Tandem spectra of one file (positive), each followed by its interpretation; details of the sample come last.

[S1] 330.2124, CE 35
(330.212 100) "C14H28N5O4+ (precursor)"
(217.129 22) "C8H17N4O3+"
(98.984 19)
(271.164 18) "C13H23N2O4+ loss of CH5N3"
(86.096 17) "C5H12N+"
(100.075 15) "C5H10NO+"
(112.075 14) "C6H10NO+"
(262.013 11)
(132.101 9) "C6H14NO2+"
(136.879 9)
(97.974 9)
(74.041 8)
Result: Ion C14H28N5O4+, likely [M+H]+ of C14H27N5O4; structure open. Likely class: Carboxylic acids and derivatives. RT 8.1 min.

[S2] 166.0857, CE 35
(120.080 100) "C8H10N+ loss of CH2O2"
(103.054 21) "C8H7+ loss of CH5NO2"
Result: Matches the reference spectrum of Phenylalanine. Formula C9H11NO2, ion [M+H]+, structure NC(Cc1ccccc1)C(=O)O. RT 8.1 min.

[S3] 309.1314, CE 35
(160.132 100) "C8H18NO2+"
(309.130 40) "C12H22KN4O3+ (precursor)"
(59.049 38) "C3H7O+"
(145.973 20)
Result: Ion C12H22KN4O3+, likely [M+K]+ of C12H22N4O3; structure open. Likely class: Carboxylic acids and derivatives. This ion alone may not settle the call. RT 8.1 min.

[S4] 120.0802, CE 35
(120.080 100) "C8H10N+ (precursor)"
(103.054 93) "C8H7+ loss of NH3"
(95.049 34)
(77.038 20) "C6H5+ loss of C2H5N"
(91.054 13) "C7H7+ loss of CH3N"
Result: Composition C8H10N+; not identified further. May be an in-source fragment. RT 8.1 min.

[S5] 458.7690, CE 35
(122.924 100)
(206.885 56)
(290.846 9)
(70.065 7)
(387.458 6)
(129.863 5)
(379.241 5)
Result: Not annotated. RT 8.1 min.

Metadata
Organism: Homo sapiens
MS platform: Obitrap ID-X Tribrid
Run details: method: HILIC, positive ESI, metabolomics; time: 834 days post-mortem; clinical group: deceased body donor; decomposition stage: Skeletonised; material: tibial bone
Dataset: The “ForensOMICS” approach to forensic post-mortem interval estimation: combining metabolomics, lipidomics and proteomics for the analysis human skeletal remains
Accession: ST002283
